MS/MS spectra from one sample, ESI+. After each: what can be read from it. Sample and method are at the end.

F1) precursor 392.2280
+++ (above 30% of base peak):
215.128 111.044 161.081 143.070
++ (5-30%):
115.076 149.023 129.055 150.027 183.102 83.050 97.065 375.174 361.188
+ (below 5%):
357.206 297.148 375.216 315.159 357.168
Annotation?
Ion C18H34NO8+, likely [M+NH4]+ of C18H30O8; structure open. Retention time: 9.5 min.
Peaks:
  83.050: C5H7O+
  97.065: C6H9O+
  111.044: C6H7O2+
  115.076: C6H11O2+
  129.055: C6H9O3+
  143.070: C7H11O3+
  149.023: C8H5O3+
  161.081: C7H13O4+
  183.102: C10H15O3+
  215.128: C11H19O4+

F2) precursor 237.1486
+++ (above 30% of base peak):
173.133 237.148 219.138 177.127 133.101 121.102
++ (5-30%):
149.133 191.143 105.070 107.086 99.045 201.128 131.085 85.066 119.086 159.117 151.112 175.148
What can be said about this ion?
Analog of Damsin (C=C1C(=O)OC2C1CCC(C)C1CCC(=O)C12C); mass difference -12.0000, -C. 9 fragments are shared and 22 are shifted. Formula C14H20O3, [M+H]+. The formula is firmer than the structure. Retention time: 9.4 min.
Peaks:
  85.066: C5H9O+
  105.070: C8H9+
  107.086: C8H11+
  119.086: C9H11+
  121.102: C9H13+
  131.085: C10H11+
  133.101: C10H13+
  149.133: C11H17+ (C3H4O3 lost)
  159.117: C12H15+ (C2H6O3 lost)
  173.133: C13H17+ (CH2O2 + H2O lost)
  175.148: C13H19+ (CH2O3 lost)
  177.127: C12H17O+ (C2H4O2 lost)
  191.143: C13H19O+ (CH2O2 lost)
  201.128: C14H17O+ (2 H2O lost)
  219.138: C14H19O2+ (H2O lost)
  237.148: C14H21O3+ (precursor)

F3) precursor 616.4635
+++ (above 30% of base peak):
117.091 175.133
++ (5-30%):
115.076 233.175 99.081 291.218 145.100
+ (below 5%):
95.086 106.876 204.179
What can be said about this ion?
PPG (10), CC(O)COC(C)COC(C)COC(C)COC(C)COC(C)COC(C)COC(C)COC(C)COC(C)CO or a close isomer (C30H62O11, [M+NH4]+). Likely class: Organooxygen compounds. Retention time: 9.2 min.
Structure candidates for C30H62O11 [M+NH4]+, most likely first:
  PPG (10), CC(O)COC(C)COC(C)COC(C)COC(C)COC(C)COC(C)COC(C)COC(C)COC(C)CO (47%)
  CC(O)COC(C)COC(C)COC(C)COC(C)COCC(C)OCC(C)OCC(C)OCC(C)OCC(C)O (10%)
  other (43%)
Peaks:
  95.086: C7H11+
  99.081: C6H11O+
  115.076: C6H11O2+
  117.091: C6H13O2+
  175.133: C9H19O3+
  233.175: C12H25O4+
  291.218: C15H31O5+

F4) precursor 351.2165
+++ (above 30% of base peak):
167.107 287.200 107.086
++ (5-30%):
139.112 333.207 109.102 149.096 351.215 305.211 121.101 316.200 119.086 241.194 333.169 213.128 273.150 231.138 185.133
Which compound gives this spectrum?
Ion C20H31O5+, likely [M+H]+ of C20H30O5; structure open. Retention time: 9.2 min.
Peaks:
  107.086: C8H11+
  109.102: C8H13+
  119.086: C9H11+
  121.101: C9H13+
  139.112: C9H15O+
  149.096: C10H13O+
  167.107: C10H15O2+
  185.133: C14H17+
  231.138: C15H19O2+
  273.150: C17H21O3+ (C3H10O2 lost)
  287.200: C19H27O2+ (CH2O2 + H2O lost)
  333.207: C20H29O4+ (H2O lost)
  351.215: C20H31O5+ (precursor)

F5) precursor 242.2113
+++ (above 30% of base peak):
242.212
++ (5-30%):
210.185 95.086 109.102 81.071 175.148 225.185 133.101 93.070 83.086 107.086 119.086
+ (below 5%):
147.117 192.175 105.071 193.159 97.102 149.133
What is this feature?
Ion formula C14H28NO2+; adduct and structure open. Retention time: 9.4 min.
Peaks:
  81.071: C6H9+
  83.086: C6H11+
  93.070: C7H9+
  95.086: C7H11+
  97.102: C7H13+
  105.071: C8H9+
  107.086: C8H11+
  109.102: C8H13+
  119.086: C9H11+
  133.101: C10H13+
  147.117: C11H15+ (C3H13NO2 lost)
  149.133: C11H17+ (C3H11NO2 lost)
  175.148: C13H19+ (CH9NO2 lost)
  192.175: C13H22N+ (CH6O2 lost)
  193.159: C13H21O+ (CH7NO lost)
  210.185: C13H24NO+ (CH4O lost)
  225.185: C14H25O2+ (NH3 lost)
  242.212: C14H28NO2+ (precursor)

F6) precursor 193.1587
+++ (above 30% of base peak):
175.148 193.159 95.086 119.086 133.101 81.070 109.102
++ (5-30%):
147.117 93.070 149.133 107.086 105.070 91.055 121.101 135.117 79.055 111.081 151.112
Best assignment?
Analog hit: 12-Hydroxy lauric acid | O=C(O)CCCCCCCCCCCO | [M+H-2H2O]+ | delta +12.0000 | +C. 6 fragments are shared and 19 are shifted. Ion formula C13H21O+. The link is tentative. Retention time: 9.4 min.
Peaks:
  79.055: C6H7+
  81.070: C6H9+
  91.055: C7H7+
  93.070: C7H9+
  95.086: C7H11+ (C6H10O lost)
  105.070: C8H9+ (C5H12O lost)
  107.086: C8H11+ (C5H10O lost)
  109.102: C8H13+ (C5H8O lost)
  111.081: C7H11O+ (C6H10 lost)
  119.086: C9H11+ (C4H10O lost)
  121.101: C9H13+ (C4H8O lost)
  133.101: C10H13+ (C3H8O lost)
  135.117: C10H15+ (C3H6O lost)
  147.117: C11H15+ (C2H6O lost)
  149.133: C11H17+ (C2H4O lost)
  151.112: C10H15O+ (C3H6 lost)
  175.148: C13H19+ (H2O lost)
  193.159: C13H21O+ (precursor)

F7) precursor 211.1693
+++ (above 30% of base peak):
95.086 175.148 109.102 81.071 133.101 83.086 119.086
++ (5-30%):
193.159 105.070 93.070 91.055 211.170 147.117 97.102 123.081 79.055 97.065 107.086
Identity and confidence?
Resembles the [M+H-H2O]+ spectrum of 3-hydroxylauric acid (CCCCCCCCCC(O)CC(=O)O, m/z 199.1693); the precursor differs by +C. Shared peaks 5, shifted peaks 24. That gives C13H23O2+. The formula is firmer than the structure. Retention time: 9.4 min.
Peaks:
  79.055: C6H7+
  81.071: C6H9+
  83.086: C6H11+
  91.055: C7H7+
  93.070: C7H9+
  95.086: C7H11+
  97.065: C6H9O+
  97.102: C7H13+
  105.070: C8H9+
  107.086: C8H11+
  109.102: C8H13+
  123.081: C8H11O+ (C5H12O lost)
  133.101: C10H13+ (C3H10O2 lost)
  147.117: C11H15+ (C2H8O2 lost)
  175.148: C13H19+ (2 H2O lost)
  193.159: C13H21O+ (H2O lost)
  211.170: C13H23O2+ (precursor)

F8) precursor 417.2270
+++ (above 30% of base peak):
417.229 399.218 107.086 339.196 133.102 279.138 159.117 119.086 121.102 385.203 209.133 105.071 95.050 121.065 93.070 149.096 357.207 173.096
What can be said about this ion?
Ion formula C24H33O6+; adduct and structure open. Retention time: 9.6 min.
Peaks:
  93.070: C7H9+
  95.050: C6H7O+
  105.071: C8H9+
  107.086: C8H11+
  119.086: C9H11+
  121.065: C8H9O+
  121.102: C9H13+
  133.102: C10H13+
  149.096: C10H13O+
  159.117: C12H15+
  173.096: C12H13O+
  209.133: C16H17+
  339.196: C22H27O3+ (C2H6O3 lost)
  357.207: C22H29O4+ (C2H4O2 lost)
  385.203: C23H29O5+ (CH4O lost)
  399.218: C24H31O5+ (H2O lost)
  417.229: C24H33O6+ (precursor)

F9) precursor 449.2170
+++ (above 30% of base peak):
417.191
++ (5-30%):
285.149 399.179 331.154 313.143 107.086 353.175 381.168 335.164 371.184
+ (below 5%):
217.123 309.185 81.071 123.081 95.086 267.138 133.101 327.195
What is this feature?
Ion C24H33O8+, likely [M+H]+ of C24H32O8; structure open. Retention time: 9.4 min.
Peaks:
  81.071: C6H9+
  107.086: C8H11+
  217.123: C14H17O2+
  285.149: C18H21O3+
  309.185: C21H25O2+
  331.154: C19H23O5+
  335.164: C22H23O3+
  353.175: C22H25O4+ (C2H8O4 lost)
  417.191: C23H29O7+ (CH4O lost)

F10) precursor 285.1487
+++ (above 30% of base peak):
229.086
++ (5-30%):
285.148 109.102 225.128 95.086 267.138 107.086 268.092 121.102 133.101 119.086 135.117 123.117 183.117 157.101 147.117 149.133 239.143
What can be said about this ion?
Ion formula C18H21O3+; adduct and structure open. Retention time: 9.6 min.
Peaks:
  95.086: C7H11+
  107.086: C8H11+
  109.102: C8H13+
  119.086: C9H11+
  121.102: C9H13+
  123.117: C9H15+
  133.101: C10H13+
  135.117: C10H15+
  147.117: C11H15+
  149.133: C11H17+
  157.101: C12H13+
  183.117: C14H15+
  225.128: C16H17O+ (C2H4O2 lost)
  229.086: C14H13O3+ (C4H8 lost)
  239.143: C17H19O+ (CH2O2 lost)
  267.138: C18H19O2+ (H2O lost)
  285.148: C18H21O3+ (precursor)

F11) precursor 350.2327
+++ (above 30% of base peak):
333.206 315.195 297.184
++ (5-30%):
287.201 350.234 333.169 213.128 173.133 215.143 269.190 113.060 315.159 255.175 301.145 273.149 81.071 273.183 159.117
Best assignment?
Ion C20H32NO4+, likely [M+NH4]+ of C20H28O4; structure open. Retention time: 9.5 min.
Peaks:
  81.071: C6H9+
  113.060: C6H9O2+
  159.117: C12H15+
  173.133: C13H17+
  215.143: C15H19O+
  255.175: C18H23O+ (C2H9NO3 lost)
  269.190: C19H25O+ (CH7NO3 lost)
  273.149: C17H21O3+ (C3H11NO lost)
  287.201: C19H27O2+ (CH5NO2 lost)
  333.206: C20H29O4+ (NH3 lost)
  350.234: C20H32NO4+ (precursor)

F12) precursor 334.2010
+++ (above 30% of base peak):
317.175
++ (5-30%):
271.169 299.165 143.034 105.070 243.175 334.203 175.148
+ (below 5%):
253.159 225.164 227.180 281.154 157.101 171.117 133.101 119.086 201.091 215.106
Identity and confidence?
Ion C19H28NO4+, likely [M+NH4]+ of C19H24O4; structure open. Retention time: 9.5 min.
Peaks:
  105.070: C8H9+
  143.034: C6H7O4+
  175.148: C13H19+
  225.164: C17H21+
  243.175: C17H23O+ (C2H5NO3 lost)
  253.159: C18H21O+ (CH7NO3 lost)
  271.169: C18H23O2+ (CH5NO2 lost)
  299.165: C19H23O3+ (H2O + NH3 lost)
  317.175: C19H25O4+ (NH3 lost)
  334.203: C19H28NO4+ (precursor)

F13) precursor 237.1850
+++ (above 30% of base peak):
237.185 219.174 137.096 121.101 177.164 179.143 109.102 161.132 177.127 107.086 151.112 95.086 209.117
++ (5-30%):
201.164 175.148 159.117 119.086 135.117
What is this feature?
Ion formula C15H25O2+; adduct and structure open. Likely class: Prenol lipids. Retention time: 9.2 min.
Peaks:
  95.086: C7H11+
  107.086: C8H11+
  109.102: C8H13+
  119.086: C9H11+
  121.101: C9H13+
  135.117: C10H15+
  137.096: C9H13O+
  151.112: C10H15O+ (C5H10O lost)
  159.117: C12H15+ (C3H10O2 lost)
  161.132: C12H17+ (C3H8O2 lost)
  175.148: C13H19+ (C2H6O2 lost)
  177.127: C12H17O+ (C3H8O lost)
  177.164: C13H21+ (C2H4O2 lost)
  179.143: C12H19O+ (C3H6O lost)
  201.164: C15H21+ (2 H2O lost)
  219.174: C15H23O+ (H2O lost)
  237.185: C15H25O2+ (precursor)

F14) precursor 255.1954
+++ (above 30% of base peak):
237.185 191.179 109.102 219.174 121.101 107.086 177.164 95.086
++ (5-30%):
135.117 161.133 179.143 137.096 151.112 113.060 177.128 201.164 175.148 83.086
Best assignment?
Ion formula C15H27O3+; adduct and structure open. Retention time: 9.2 min.
Peaks:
  83.086: C6H11+
  95.086: C7H11+
  107.086: C8H11+
  109.102: C8H13+
  113.060: C6H9O2+
  121.101: C9H13+
  135.117: C10H15+
  137.096: C9H13O+
  151.112: C10H15O+
  161.133: C12H17+ (C3H10O3 lost)
  175.148: C13H19+ (C2H8O3 lost)
  177.128: C12H17O+ (C3H10O2 lost)
  177.164: C13H21+ (C2H6O3 lost)
  179.143: C12H19O+ (C3H8O2 lost)
  191.179: C14H23+ (CH2O2 + H2O lost)
  201.164: C15H21+ (3 H2O lost)
  219.174: C15H23O+ (2 H2O lost)
  237.185: C15H25O2+ (H2O lost)

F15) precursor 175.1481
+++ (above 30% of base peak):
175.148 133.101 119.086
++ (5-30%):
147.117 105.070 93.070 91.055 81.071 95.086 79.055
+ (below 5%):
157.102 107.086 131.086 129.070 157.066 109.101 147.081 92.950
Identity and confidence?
Ion formula C13H19+; adduct and structure open. Retention time: 9.4 min.
Peaks:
  79.055: C6H7+ (C7H12 lost)
  81.071: C6H9+ (C7H10 lost)
  91.055: C7H7+ (C6H12 lost)
  93.070: C7H9+ (C6H10 lost)
  95.086: C7H11+ (C6H8 lost)
  105.070: C8H9+ (C5H10 lost)
  107.086: C8H11+ (C5H8 lost)
  109.101: C8H13+ (C5H6 lost)
  119.086: C9H11+ (C4H8 lost)
  131.086: C10H11+ (C3H8 lost)
  133.101: C10H13+ (C3H6 lost)
  147.117: C11H15+ (C2H4 lost)
  175.148: C13H19+ (precursor)

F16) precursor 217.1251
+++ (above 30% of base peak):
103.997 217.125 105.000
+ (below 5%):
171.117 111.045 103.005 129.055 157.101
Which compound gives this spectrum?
Unknown. Retention time: 9.4 min.

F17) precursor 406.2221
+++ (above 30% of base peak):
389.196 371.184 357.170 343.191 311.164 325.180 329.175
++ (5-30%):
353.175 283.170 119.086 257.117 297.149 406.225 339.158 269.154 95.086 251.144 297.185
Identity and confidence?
Ion C22H32NO6+, likely [M+NH4]+ of C22H28O6; structure open. Retention time: 9.3 min.
Peaks:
  95.086: C7H11+
  119.086: C9H11+
  257.117: C16H17O3+
  269.154: C18H21O2+
  283.170: C19H23O2+
  297.149: C19H21O3+
  311.164: C20H23O3+ (C2H9NO3 lost)
  325.180: C21H25O3+ (CH7NO3 lost)
  329.175: C20H25O4+ (C2H7NO2 lost)
  343.191: C21H27O4+ (CH5NO2 lost)
  353.175: C22H25O4+ (2 H2O + NH3 lost)
  357.170: C21H25O5+ (CH7NO lost)
  389.196: C22H29O6+ (NH3 lost)
  406.225: C22H32NO6+ (precursor)

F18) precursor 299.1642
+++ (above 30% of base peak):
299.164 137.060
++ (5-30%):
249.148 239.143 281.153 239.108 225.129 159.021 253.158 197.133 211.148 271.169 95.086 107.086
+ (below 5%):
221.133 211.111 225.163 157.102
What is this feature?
Ion formula C19H23O3+; adduct and structure open. Retention time: 9.5 min.
Peaks:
  95.086: C7H11+
  107.086: C8H11+
  137.060: C8H9O2+
  157.102: C12H13+
  197.133: C15H17+
  211.148: C16H19+ (C3H4O3 lost)
  221.133: C17H17+ (C2H6O3 lost)
  239.108: C16H15O2+ (C3H8O lost)
  239.143: C17H19O+ (C2H4O2 lost)
  249.148: C15H21O3+ (C4H2 lost)
  271.169: C18H23O2+ (CO lost)
  299.164: C19H23O3+ (precursor)

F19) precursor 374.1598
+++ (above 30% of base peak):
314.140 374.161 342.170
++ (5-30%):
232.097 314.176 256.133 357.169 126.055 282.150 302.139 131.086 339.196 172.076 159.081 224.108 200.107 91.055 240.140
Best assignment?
Ion C20H24NO6+, likely [M+H]+ of C20H23NO6; structure open. Retention time: 9.1 min.
Peaks:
  91.055: C7H7+
  126.055: C6H8NO2+
  131.086: C10H11+
  159.081: C11H11O+
  172.076: C11H10NO+
  200.107: C13H14NO+
  224.108: C15H14NO+
  232.097: C13H14NO3+
  240.140: C16H18NO+
  282.150: C18H20NO2+ (C2H4O4 lost)
  302.139: C17H20NO4+ (C3H4O2 lost)
  314.140: C18H20NO4+ (C2H4O2 lost)
  374.161: C20H24NO6+ (precursor)

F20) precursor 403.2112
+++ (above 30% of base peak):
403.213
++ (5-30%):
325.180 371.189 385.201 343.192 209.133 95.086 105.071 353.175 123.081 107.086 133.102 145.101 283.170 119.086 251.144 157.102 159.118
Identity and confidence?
Ion formula C23H31O6+; adduct and structure open. Retention time: 9.5 min.
Peaks:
  95.086: C7H11+
  105.071: C8H9+
  107.086: C8H11+
  119.086: C9H11+
  123.081: C8H11O+
  133.102: C10H13+
  145.101: C11H13+
  157.102: C12H13+
  159.118: C12H15+
  209.133: C16H17+
  251.144: C18H19O+
  283.170: C19H23O2+
  325.180: C21H25O3+ (C2H6O3 lost)
  343.192: C21H27O4+ (C2H4O2 lost)
  353.175: C22H25O4+ (CH6O2 lost)
  385.201: C23H29O5+ (H2O lost)
  403.213: C23H31O6+ (precursor)

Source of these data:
Source given for the study: environmental samples
Mass spectrometer: Q Exactive
Sample: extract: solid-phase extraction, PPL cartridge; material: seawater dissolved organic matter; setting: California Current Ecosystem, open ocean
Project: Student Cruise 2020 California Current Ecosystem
Tags: DOM, Ocean, CCE
